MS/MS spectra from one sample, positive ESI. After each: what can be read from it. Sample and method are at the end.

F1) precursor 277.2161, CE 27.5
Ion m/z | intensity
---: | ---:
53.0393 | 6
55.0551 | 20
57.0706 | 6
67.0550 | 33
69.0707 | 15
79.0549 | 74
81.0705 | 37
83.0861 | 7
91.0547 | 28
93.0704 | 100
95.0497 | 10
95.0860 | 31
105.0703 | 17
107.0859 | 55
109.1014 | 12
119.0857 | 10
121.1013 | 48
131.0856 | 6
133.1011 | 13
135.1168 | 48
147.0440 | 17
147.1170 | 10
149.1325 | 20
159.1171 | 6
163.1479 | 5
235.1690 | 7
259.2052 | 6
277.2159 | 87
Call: Composition C18H29O2+; not identified further. (p = 1.00).

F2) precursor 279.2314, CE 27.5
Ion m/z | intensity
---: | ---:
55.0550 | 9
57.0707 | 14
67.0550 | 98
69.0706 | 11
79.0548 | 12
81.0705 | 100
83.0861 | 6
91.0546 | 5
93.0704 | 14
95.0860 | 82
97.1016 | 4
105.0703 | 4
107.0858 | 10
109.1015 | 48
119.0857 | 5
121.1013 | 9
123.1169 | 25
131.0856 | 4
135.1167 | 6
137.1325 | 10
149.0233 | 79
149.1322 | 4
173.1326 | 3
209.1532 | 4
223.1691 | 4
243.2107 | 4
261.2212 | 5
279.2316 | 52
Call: Composition C18H31O2+; not identified further. (p = 1.00).

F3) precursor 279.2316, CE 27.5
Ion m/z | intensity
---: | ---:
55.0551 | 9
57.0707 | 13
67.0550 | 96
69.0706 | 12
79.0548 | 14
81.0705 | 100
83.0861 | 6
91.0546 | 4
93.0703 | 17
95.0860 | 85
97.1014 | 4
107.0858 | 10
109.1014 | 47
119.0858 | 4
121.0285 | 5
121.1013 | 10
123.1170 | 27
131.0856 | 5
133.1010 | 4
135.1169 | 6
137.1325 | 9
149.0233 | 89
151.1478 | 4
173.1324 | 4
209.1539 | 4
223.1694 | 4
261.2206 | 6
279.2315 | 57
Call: Composition C18H31O2+; not identified further. (p = 1.00).

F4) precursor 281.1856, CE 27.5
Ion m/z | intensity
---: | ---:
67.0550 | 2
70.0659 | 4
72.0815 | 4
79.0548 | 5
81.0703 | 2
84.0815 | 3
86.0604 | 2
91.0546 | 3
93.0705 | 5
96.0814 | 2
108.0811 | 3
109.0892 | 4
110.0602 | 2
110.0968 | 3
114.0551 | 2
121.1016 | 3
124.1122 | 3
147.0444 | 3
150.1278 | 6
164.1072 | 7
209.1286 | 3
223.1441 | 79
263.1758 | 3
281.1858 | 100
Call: Ion C15H25N2O3+; neutral C15H24N2O3, RDBE 5; structure open.

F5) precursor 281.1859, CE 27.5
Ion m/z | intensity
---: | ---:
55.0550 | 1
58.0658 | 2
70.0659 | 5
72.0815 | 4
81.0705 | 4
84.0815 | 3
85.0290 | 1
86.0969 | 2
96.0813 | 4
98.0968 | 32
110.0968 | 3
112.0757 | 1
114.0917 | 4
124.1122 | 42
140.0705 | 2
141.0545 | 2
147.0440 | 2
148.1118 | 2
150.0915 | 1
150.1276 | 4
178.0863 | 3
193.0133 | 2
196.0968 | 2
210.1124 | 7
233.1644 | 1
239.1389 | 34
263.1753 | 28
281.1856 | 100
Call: Fragments: 239.1389 C12H19N2O3+, 124.1122 C8H14N+. Composition C15H25N2O3+; not identified further. (p = 0.99).

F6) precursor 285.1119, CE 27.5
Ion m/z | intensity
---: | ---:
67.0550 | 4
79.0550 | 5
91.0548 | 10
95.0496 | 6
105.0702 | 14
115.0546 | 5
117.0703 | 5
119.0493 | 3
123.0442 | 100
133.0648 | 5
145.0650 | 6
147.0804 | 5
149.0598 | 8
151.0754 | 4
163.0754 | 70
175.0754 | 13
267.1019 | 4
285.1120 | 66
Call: C17H17O4+; most likely C17H16O4 as [M+H]+. No structure assigned. (p = 0.82).

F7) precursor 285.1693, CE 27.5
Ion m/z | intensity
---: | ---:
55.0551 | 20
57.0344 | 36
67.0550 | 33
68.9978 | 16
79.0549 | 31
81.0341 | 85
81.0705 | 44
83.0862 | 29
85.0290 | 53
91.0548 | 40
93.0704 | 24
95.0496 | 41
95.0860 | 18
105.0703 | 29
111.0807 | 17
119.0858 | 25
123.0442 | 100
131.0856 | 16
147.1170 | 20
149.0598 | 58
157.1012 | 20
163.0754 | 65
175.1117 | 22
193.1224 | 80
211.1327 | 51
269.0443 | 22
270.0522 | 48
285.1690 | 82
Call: Composition C15H25O5+; not identified further. (p = 1.00).
Chance of each structure for C15H24O5 [M+H]+: O=C(CCCCCCCc1ccco1)OCC(O)CO (in silico) (0.11) | CCC=CCC1C(=O)CCC1CC(=O)OCC(O)CO (0.10) | other (0.79)

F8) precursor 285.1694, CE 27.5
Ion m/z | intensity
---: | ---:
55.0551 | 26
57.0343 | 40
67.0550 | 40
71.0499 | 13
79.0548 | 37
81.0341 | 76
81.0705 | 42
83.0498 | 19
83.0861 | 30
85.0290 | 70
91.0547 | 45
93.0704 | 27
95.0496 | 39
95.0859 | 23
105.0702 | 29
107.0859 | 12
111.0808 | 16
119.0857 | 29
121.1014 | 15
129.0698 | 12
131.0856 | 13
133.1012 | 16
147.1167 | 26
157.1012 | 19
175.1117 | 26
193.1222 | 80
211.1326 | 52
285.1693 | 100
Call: C15H25O5+; most likely C15H24O5 as [M+H]+. No structure assigned. (p = 0.73).
Chance of each structure for C15H24O5 [M+H]+: O=C(CCCCCCCc1ccco1)OCC(O)CO (in silico) (0.11) | CCC=CCC1C(=O)CCC1CC(=O)OCC(O)CO (0.10) | other (0.79)

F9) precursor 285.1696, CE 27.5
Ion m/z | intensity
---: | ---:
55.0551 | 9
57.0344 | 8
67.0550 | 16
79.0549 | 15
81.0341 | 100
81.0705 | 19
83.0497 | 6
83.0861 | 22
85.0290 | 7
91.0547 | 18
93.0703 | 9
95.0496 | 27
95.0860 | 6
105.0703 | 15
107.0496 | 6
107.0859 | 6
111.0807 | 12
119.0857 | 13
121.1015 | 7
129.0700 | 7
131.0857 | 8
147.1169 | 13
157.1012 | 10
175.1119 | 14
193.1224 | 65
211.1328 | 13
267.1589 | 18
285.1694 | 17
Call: C15H25O5+; most likely C15H24O5 as [M+H]+. No structure assigned. Likely class: Fatty Acyls. (p = 0.72).
Chance of each structure for C15H24O5 [M+H]+: O=C(CCCCCCCc1ccco1)OCC(O)CO (in silico) (0.11) | CCC=CCC1C(=O)CCC1CC(=O)OCC(O)CO (0.10) | other (0.79)

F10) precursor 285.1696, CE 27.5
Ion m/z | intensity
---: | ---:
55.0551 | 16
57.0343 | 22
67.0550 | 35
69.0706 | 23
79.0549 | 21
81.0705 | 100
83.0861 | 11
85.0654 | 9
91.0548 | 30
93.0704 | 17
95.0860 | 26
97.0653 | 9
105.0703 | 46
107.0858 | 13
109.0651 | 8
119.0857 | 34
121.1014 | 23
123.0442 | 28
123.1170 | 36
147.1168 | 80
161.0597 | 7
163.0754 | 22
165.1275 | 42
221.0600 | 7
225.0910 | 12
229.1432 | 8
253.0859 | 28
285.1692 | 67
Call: Assigned ions: 165.1275 C11H17O+, 147.1168 C11H15+, 105.0703 C8H9+, 81.0705 C6H9+. Composition C15H25O5+; not identified further. (p = 0.99).

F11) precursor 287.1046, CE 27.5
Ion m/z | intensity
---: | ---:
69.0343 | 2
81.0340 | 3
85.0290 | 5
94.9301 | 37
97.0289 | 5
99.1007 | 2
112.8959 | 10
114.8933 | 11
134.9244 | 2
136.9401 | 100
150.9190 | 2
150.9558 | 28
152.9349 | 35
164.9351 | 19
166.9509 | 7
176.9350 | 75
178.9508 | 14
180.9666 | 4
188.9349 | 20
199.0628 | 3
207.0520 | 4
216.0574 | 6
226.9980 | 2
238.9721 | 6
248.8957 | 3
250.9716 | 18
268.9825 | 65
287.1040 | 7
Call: No annotation.

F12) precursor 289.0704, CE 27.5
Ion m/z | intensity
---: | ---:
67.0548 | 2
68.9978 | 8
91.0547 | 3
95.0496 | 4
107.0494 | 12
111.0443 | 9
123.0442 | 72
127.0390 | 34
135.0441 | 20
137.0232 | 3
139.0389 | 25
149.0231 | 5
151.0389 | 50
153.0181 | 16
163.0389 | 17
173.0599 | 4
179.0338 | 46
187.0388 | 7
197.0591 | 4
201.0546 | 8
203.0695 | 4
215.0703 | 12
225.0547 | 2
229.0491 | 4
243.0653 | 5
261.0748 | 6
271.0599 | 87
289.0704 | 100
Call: C15H13O6+; most likely C15H12O6 as [M+H]+. No structure assigned. (p = 0.98).

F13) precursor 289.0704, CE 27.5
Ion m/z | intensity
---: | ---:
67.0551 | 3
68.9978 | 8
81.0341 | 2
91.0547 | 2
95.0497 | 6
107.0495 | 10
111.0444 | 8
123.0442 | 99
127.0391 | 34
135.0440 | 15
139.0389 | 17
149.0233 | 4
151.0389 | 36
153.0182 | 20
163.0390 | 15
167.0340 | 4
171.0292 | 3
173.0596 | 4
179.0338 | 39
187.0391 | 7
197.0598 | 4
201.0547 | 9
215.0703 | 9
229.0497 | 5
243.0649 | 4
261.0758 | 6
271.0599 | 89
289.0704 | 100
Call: Peaks explained: 271.0599 C15H11O5+, 179.0338 C9H7O4+, 153.0182 C7H5O4+, 151.0389 C8H7O3+, 127.0391 C6H7O3+, 123.0442 C7H7O2+. C15H13O6+; most likely C15H12O6 as [M+H]+. No structure assigned. (p = 0.98).

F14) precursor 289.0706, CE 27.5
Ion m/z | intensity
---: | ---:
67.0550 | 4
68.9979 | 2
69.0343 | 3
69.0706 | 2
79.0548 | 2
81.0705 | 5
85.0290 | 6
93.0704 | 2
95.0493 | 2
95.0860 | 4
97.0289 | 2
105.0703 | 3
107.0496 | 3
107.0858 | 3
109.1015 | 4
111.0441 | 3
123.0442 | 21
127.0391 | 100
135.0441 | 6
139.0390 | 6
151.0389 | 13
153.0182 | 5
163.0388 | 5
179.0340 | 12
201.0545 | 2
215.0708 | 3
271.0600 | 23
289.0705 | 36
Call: C15H13O6+; most likely C15H12O6 as [M+H]+. No structure assigned. (p = 0.97).

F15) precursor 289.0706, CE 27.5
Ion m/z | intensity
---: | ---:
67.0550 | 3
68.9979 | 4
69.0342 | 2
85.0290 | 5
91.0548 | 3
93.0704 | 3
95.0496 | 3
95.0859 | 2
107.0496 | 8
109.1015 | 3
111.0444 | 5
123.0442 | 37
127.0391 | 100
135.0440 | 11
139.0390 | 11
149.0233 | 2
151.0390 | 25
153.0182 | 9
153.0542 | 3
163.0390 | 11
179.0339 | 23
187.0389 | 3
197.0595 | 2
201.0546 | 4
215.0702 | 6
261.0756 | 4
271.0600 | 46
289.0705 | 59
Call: Fragment formulas: 271.0600 C15H11O5+, 127.0391 C6H7O3+. C15H13O6+; most likely C15H12O6 as [M+H]+. No structure assigned. (p = 0.98).

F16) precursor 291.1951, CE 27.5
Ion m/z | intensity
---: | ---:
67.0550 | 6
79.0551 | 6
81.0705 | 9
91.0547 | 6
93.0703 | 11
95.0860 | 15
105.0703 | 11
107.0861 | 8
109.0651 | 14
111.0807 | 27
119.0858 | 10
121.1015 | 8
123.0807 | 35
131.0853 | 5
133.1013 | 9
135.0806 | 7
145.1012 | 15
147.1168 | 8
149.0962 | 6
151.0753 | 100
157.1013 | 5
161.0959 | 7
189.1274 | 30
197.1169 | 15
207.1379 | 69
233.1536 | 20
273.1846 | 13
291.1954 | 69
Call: Peaks explained: 207.1379 C13H19O2+, 151.0753 C9H11O2+. Composition C18H27O3+; not identified further. (p = 0.99).

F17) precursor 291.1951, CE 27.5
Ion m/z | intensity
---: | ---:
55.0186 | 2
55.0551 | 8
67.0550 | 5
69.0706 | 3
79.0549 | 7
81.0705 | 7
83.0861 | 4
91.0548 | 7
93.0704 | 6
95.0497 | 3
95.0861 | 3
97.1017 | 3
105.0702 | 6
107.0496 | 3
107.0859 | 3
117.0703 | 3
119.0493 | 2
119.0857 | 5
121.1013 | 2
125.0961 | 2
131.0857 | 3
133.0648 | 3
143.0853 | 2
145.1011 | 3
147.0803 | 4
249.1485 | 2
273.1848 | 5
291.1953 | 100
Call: Composition C18H27O3+; not identified further. (p = 1.00).

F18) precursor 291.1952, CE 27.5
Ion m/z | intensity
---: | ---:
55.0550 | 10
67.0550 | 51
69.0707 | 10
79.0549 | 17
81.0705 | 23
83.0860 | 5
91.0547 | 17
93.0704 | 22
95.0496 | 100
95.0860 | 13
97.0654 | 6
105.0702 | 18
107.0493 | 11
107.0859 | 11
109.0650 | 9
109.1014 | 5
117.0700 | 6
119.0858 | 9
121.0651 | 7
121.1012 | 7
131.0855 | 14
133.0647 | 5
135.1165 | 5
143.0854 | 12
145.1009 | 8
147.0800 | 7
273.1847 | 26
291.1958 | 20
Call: Composition C18H27O3+; not identified further. (p = 1.00).

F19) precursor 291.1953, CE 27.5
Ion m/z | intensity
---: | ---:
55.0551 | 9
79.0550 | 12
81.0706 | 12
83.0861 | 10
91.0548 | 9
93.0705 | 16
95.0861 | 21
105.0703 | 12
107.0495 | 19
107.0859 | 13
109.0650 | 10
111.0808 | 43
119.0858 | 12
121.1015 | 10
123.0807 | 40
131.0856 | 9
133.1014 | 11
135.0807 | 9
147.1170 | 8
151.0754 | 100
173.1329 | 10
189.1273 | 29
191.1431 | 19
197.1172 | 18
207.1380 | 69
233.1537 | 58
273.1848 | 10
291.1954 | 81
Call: Fragments: 207.1380 C13H19O2+, 151.0754 C9H11O2+. Composition C18H27O3+; not identified further. (p = 0.99).

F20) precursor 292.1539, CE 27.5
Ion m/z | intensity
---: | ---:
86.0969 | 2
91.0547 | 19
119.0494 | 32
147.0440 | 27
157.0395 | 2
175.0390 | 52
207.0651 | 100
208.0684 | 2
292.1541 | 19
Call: Composition C16H22NO4+; not identified further. (p = 1.00).

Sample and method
Species named by the depositors: Ormosia hosiei
MS platform: Q Exactive
Project: Reference metabolome of Ormosia hosiei, several tissues, redundant spectra removed
